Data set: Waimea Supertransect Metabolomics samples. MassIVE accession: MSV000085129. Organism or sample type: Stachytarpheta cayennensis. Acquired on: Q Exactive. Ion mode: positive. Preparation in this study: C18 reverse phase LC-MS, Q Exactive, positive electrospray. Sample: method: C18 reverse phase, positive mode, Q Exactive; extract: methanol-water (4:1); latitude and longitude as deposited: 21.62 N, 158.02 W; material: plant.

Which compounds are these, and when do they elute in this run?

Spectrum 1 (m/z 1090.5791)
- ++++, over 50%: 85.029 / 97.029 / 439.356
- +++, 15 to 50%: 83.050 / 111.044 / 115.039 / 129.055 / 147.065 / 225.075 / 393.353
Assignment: C53H88NO22+; most likely C53H84O22 as [M+NH4]+. No structure assigned. Class: Prenol lipids. RT 4.1 min.
Assigned peaks: 83.050 = C5H7O+; 85.029 = C4H5O2+; 97.029 = C5H5O2+; 111.044 = C6H7O2+; 115.039 = C5H7O3+; 129.055 = C6H9O3+; 147.065 = C6H11O4+; 225.075 = C11H13O5+; 393.353 = C29H45+

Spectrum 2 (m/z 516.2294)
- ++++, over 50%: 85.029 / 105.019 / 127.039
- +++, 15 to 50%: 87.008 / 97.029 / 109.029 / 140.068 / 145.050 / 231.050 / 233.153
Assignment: C20H38NO14+; most likely C20H34O14 as [M+NH4]+. No structure assigned. RT 3.2 min.
Assigned peaks: 85.029 = C4H5O2+; 87.008 = C3H3O3+; 97.029 = C5H5O2+; 105.019 = C3H5O4+; 109.029 = C6H5O2+; 127.039 = C6H7O3+; 145.050 = C6H9O4+; 231.050 = C9H11O7+; 233.153 = C15H21O2+

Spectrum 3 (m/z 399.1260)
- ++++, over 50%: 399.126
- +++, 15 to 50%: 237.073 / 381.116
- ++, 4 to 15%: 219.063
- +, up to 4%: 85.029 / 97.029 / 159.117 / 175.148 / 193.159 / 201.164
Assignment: C16H24NaO10+; most likely C16H24O10 as [M+Na]+. No structure assigned. RT 3.0 min.
Assigned peaks: 85.029 = C4H5O2+; 97.029 = C5H5O2+; 159.117 = C12H15+; 175.148 = C13H19+; 193.159 = C13H21O+; 219.063 = C10H12NaO4+; 237.073 = C10H14NaO5+; 381.116 = C16H22NaO9+; 399.126 = C16H24NaO10+ (precursor)

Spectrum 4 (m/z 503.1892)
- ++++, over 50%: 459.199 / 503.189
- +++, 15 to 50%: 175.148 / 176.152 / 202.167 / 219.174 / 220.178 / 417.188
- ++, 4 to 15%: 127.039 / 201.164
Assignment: Composition C24H32NaO10+; not identified further. This ion alone may not settle the call. RT 4.1 min.
Assigned peaks: 127.039 = C6H7O3+; 175.148 = C13H19+; 201.164 = C15H21+; 219.174 = C15H23O+; 417.188 = C21H30NaO7+; 459.199 = C23H32NaO8+; 503.189 = C24H32NaO10+ (precursor)

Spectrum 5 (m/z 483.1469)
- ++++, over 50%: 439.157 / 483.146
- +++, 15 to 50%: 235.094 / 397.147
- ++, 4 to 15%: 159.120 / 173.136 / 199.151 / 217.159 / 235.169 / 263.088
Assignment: C20H28NaO12+; most likely C20H28O12 as [M+Na]+. No structure assigned. RT 3.4 min.
Assigned peaks: 217.159 = C15H21O+; 235.094 = C11H16NaO4+; 235.169 = C15H23O2+; 397.147 = C17H26NaO9+; 439.157 = C19H28NaO10+; 483.146 = C20H28NaO12+ (precursor)

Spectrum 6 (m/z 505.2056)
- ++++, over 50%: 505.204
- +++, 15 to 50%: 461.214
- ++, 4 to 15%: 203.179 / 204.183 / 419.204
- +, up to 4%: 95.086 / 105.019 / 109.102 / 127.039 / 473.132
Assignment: C24H34NaO10+; most likely C24H34O10 as [M+Na]+. No structure assigned. RT 3.9 min.
Assigned peaks: 95.086 = C7H11+; 105.019 = C3H5O4+; 109.102 = C8H13+; 127.039 = C6H7O3+; 203.179 = C15H23+; 419.204 = C21H32NaO7+; 461.214 = C23H34NaO8+; 505.204 = C24H34NaO10+ (precursor)

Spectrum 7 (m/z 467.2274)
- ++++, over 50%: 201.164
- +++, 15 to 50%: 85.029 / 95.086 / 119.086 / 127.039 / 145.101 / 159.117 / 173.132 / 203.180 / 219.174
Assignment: Composition C24H35O9+; not identified further. Class: Prenol lipids. RT 4.2 min.
Assigned peaks: 85.029 = C4H5O2+; 95.086 = C7H11+; 119.086 = C9H11+; 127.039 = C6H7O3+; 145.101 = C11H13+; 159.117 = C12H15+; 173.132 = C13H17+; 201.164 = C15H21+; 203.180 = C15H23+; 219.174 = C15H23O+

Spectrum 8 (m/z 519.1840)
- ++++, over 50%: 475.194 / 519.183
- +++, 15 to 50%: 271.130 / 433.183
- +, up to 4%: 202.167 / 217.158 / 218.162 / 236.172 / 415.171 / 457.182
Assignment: C24H32NaO11+; most likely C24H32O11 as [M+Na]+. No structure assigned. RT 3.9 min.
Assigned peaks: 271.130 = C15H20NaO3+; 433.183 = C21H30NaO8+; 475.194 = C23H32NaO9+; 519.183 = C24H32NaO11+ (precursor)

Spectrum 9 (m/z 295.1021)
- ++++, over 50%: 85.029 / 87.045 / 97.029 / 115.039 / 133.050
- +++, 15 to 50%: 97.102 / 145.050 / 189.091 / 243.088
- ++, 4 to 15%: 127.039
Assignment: Composition C11H19O9+; not identified further. RT 3.0 min.
Assigned peaks: 85.029 = C4H5O2+; 87.045 = C4H7O2+; 97.029 = C5H5O2+; 97.102 = C7H13+; 115.039 = C5H7O3+; 127.039 = C6H7O3+; 133.050 = C5H9O4+; 145.050 = C6H9O4+

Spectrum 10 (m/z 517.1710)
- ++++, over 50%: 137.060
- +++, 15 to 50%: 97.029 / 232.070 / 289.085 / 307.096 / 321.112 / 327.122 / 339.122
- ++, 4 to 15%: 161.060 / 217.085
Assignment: Composition C26H29O11+; not identified further. RT 3.9 min.
Assigned peaks: 97.029 = C5H5O2+; 137.060 = C8H9O2+; 161.060 = C10H9O2+; 321.112 = C20H17O4+; 327.122 = C19H19O5+

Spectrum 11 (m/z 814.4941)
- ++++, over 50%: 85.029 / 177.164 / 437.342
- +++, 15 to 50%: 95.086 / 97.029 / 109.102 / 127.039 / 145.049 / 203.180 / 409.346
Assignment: C42H72NO14+; most likely C42H68O14 as [M+NH4]+. No structure assigned. Class: Prenol lipids. RT 4.6 min.
Possible structures for C42H68O14 [M+NH4]+ (probability): 0.06 CC1(C)CCC2(C(=O)OC3OC(CO)C(OC4OC(CO)C(O)C(O)C4O)C(O)C3O)C(O)CC3(C)C(=CCC4C5(C)CCC(O)C(C)(C)C5CCC43C)C2C1; 0.05 CC1(C)CCC2(C(=O)O)CCC3(C)C(=CCC4C5(C)CCC(OC6OC(CO)C(O)C(O)C6OC6OC(CO)C(O)C(O)C6O)C(C)(CO)C5CCC43C)C2C1; 0.89 other
Assigned peaks: 85.029 = C4H5O2+; 95.086 = C7H11+; 97.029 = C5H5O2+; 109.102 = C8H13+; 127.039 = C6H7O3+; 145.049 = C6H9O4+; 177.164 = C13H21+; 203.180 = C15H23+; 409.346 = C29H45O+; 437.342 = C30H45O2+

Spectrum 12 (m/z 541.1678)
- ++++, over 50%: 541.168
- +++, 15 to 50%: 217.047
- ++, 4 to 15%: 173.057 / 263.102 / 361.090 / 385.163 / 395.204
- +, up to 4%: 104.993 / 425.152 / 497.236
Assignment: C26H30NaO11+; most likely C26H30O11 as [M+Na]+. No structure assigned. RT 3.4 min.
Assigned peaks: 173.057 = C9H10NaO2+; 217.047 = C10H10NaO4+; 361.090 = C16H18NaO8+; 385.163 = C20H26NaO6+; 541.168 = C26H30NaO11+ (precursor)

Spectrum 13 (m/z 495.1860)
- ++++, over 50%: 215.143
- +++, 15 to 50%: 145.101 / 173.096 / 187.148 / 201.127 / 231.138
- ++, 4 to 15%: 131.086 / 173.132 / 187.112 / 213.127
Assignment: Ion C24H31O11+; neutral C24H30O11, RDBE 10; structure open. RT 3.6 min.
Assigned peaks: 131.086 = C10H11+; 145.101 = C11H13+; 173.096 = C12H13O+; 173.132 = C13H17+; 187.112 = C13H15O+; 187.148 = C14H19+; 201.127 = C14H17O+; 213.127 = C15H17O+; 215.143 = C15H19O+; 231.138 = C15H19O2+

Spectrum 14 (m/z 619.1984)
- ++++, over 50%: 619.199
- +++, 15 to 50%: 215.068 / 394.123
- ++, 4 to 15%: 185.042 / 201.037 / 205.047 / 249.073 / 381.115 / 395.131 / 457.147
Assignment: C28H36NaO14+; most likely C28H36O14 as [M+Na]+. No structure assigned. RT 3.4 min.
Assigned peaks: 185.042 = C6H10NaO5+; 201.037 = C6H10NaO6+; 205.047 = C9H10NaO4+; 215.068 = C11H12NaO3+; 249.073 = C11H14NaO5+; 394.123 = C17H23NaO9+•; 457.147 = C22H26NaO9+; 619.199 = C28H36NaO14+ (precursor)

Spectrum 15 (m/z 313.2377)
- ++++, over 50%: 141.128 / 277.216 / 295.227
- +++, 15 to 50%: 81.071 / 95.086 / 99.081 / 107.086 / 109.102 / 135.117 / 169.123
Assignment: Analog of FA 18:2;O; mass difference +15.9949, +O. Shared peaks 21, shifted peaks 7. Ion C18H33O4+, neutral C18H32O4. The formula is firmer than the structure. RT 4.7 min.
Assigned peaks: 81.071 = C6H9+; 95.086 = C7H11+; 99.081 = C6H11O+; 107.086 = C8H11+; 109.102 = C8H13+; 135.117 = C10H15+; 169.123 = C10H17O2+; 277.216 = C18H29O2+; 295.227 = C18H31O3+

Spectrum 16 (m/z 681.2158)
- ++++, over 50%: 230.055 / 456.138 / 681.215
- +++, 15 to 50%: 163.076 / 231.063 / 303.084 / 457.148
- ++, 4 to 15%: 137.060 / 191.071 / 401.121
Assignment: C33H38NaO14+; most likely C33H38O14 as [M+Na]+. No structure assigned. RT 4.1 min.
Assigned peaks: 137.060 = C8H9O2+; 163.076 = C10H11O2+; 191.071 = C11H11O3+; 230.055 = C11H11NaO4+•; 231.063 = C11H12NaO4+; 303.084 = C14H16NaO6+; 401.121 = C19H22NaO8+; 457.148 = C22H26NaO9+; 681.215 = C33H38NaO14+ (precursor)

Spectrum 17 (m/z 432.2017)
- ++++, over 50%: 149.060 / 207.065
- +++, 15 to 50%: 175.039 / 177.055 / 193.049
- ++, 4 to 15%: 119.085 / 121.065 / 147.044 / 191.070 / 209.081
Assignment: Composition C23H30NO7+; not identified further. RT 5.0 min.
Assigned peaks: 119.085 = C9H11+; 121.065 = C8H9O+; 147.044 = C9H7O2+; 149.060 = C9H9O2+; 175.039 = C10H7O3+; 177.055 = C10H9O3+; 191.070 = C11H11O3+; 193.049 = C10H9O4+; 207.065 = C11H11O4+; 209.081 = C11H13O4+

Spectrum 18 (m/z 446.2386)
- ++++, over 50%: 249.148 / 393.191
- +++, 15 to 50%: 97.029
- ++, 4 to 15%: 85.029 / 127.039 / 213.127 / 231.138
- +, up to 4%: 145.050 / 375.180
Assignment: C21H36NO9+; most likely C21H32O9 as [M+NH4]+. No structure assigned. RT 2.9 min.
Assigned peaks: 85.029 = C4H5O2+; 97.029 = C5H5O2+; 127.039 = C6H7O3+; 213.127 = C15H17O+; 231.138 = C15H19O2+; 249.148 = C15H21O3+; 393.191 = C21H29O7+

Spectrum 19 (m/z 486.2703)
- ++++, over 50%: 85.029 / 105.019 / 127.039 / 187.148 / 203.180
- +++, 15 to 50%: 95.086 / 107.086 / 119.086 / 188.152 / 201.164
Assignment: C24H40NO9+; most likely C24H36O9 as [M+NH4]+. No structure assigned. Class: Prenol lipids. RT 4.1 min.
Assigned peaks: 85.029 = C4H5O2+; 95.086 = C7H11+; 105.019 = C3H5O4+; 107.086 = C8H11+; 119.086 = C9H11+; 127.039 = C6H7O3+; 187.148 = C14H19+; 201.164 = C15H21+; 203.180 = C15H23+

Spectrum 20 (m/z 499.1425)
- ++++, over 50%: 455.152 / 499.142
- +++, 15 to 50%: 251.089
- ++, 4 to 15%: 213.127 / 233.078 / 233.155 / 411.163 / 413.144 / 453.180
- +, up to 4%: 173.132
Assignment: C20H28NaO13+; most likely C20H28O13 as [M+Na]+. No structure assigned. RT 3.4 min.
Assigned peaks: 173.132 = C13H17+; 213.127 = C15H17O+; 233.078 = C11H14NaO4+; 233.155 = C15H21O2+; 251.089 = C11H16NaO5+; 411.163 = C18H28NaO9+; 413.144 = C17H26NaO10+; 455.152 = C19H28NaO11+; 499.142 = C20H28NaO13+ (precursor)

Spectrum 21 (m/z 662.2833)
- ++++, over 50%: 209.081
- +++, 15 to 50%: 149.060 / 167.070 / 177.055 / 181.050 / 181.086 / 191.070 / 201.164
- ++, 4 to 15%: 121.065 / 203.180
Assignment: C33H44NO13+; most likely C33H40O13 as [M+NH4]+. No structure assigned. RT 4.1 min.
Assigned peaks: 121.065 = C8H9O+; 149.060 = C9H9O2+; 167.070 = C9H11O3+; 177.055 = C10H9O3+; 181.050 = C9H9O4+; 181.086 = C10H13O3+; 191.070 = C11H11O3+; 201.164 = C15H21+; 203.180 = C15H23+; 209.081 = C11H13O4+

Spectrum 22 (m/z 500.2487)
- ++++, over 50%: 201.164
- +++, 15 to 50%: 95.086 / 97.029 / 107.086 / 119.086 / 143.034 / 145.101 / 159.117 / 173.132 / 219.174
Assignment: C24H38NO10+; most likely C24H34O10 as [M+NH4]+. No structure assigned. Class: Prenol lipids. RT 4.6 min.
Assigned peaks: 95.086 = C7H11+; 97.029 = C5H5O2+; 107.086 = C8H11+; 119.086 = C9H11+; 143.034 = C6H7O4+; 145.101 = C11H13+; 159.117 = C12H15+; 173.132 = C13H17+; 201.164 = C15H21+; 219.174 = C15H23O+

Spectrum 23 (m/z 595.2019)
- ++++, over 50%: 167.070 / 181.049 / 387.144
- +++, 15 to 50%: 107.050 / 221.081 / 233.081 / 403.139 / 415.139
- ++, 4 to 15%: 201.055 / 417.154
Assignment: Composition C28H35O14+; not identified further. Class: Lignan glycosides. RT 3.1 min.
Assigned peaks: 107.050 = C7H7O+; 167.070 = C9H11O3+; 181.049 = C9H9O4+; 201.055 = C12H9O3+; 221.081 = C12H13O4+; 233.081 = C13H13O4+; 387.144 = C21H23O7+; 403.139 = C21H23O8+; 415.139 = C22H23O8+

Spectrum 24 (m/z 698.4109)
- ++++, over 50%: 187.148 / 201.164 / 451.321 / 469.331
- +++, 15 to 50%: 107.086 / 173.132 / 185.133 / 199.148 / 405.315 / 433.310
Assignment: C36H60NO12+; most likely C36H56O12 as [M+NH4]+. No structure assigned. RT 4.4 min.
Possible structures for C36H56O12 [M+NH4]+ (probability): 0.07 CC1(C)CCC2(C(=O)O)CCC3(C)C(=CCC4C5(C)CC(O)C(OC(=O)C(O)C(O)C(O)C(O)C=O)C(C)(CO)C5CCC43C)C2C1O; 0.03 CC1(C)CCC2(C(=O)O)CCC3(C)C(=CCC4C5(C)C(O)C(O)C(OC6OC(C(=O)O)C(O)C(O)C6O)C(C)(CO)C5CCC43C)C2C1; 0.90 other
Assigned peaks: 107.086 = C8H11+; 173.132 = C13H17+; 185.133 = C14H17+; 187.148 = C14H19+; 199.148 = C15H19+; 201.164 = C15H21+; 469.331 = C30H45O4+

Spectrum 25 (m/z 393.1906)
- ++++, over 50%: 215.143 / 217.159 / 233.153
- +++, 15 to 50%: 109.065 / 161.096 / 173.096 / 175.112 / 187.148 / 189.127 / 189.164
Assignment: C21H29O7+; most likely C21H28O7 as [M+H]+. No structure assigned. RT 4.2 min.
Assigned peaks: 109.065 = C7H9O+; 161.096 = C11H13O+; 173.096 = C12H13O+; 175.112 = C12H15O+; 187.148 = C14H19+; 189.127 = C13H17O+; 189.164 = C14H21+; 215.143 = C15H19O+; 217.159 = C15H21O+; 233.153 = C15H21O2+

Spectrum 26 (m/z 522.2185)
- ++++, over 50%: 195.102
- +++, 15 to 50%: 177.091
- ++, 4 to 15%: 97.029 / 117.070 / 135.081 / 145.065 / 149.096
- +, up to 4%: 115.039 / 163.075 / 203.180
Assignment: C22H36NO13+; most likely C22H32O13 as [M+NH4]+. No structure assigned. Class: Prenol lipids. RT 3.2 min.
Assigned peaks: 97.029 = C5H5O2+; 117.070 = C9H9+; 135.081 = C9H11O+; 145.065 = C10H9O+; 149.096 = C10H13O+; 177.091 = C11H13O2+; 195.102 = C11H15O3+

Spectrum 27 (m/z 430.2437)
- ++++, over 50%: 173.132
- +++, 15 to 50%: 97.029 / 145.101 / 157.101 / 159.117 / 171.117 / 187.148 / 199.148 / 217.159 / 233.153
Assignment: C21H36NO8+; most likely C21H32O8 as [M+NH4]+. No structure assigned. Class: Prenol lipids. RT 3.6 min.
Assigned peaks: 97.029 = C5H5O2+; 145.101 = C11H13+; 157.101 = C12H13+; 159.117 = C12H15+; 171.117 = C13H15+; 173.132 = C13H17+; 187.148 = C14H19+; 199.148 = C15H19+; 217.159 = C15H21O+; 233.153 = C15H21O2+

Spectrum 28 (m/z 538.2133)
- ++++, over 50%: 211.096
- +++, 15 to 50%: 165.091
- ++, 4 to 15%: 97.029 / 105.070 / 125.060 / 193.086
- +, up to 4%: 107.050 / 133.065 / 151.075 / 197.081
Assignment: C22H36NO14+; most likely C22H32O14 as [M+NH4]+. No structure assigned. Class: Prenol lipids. RT 3.3 min.
Assigned peaks: 97.029 = C5H5O2+; 105.070 = C8H9+; 125.060 = C7H9O2+; 165.091 = C10H13O2+; 193.086 = C11H13O3+; 211.096 = C11H15O4+
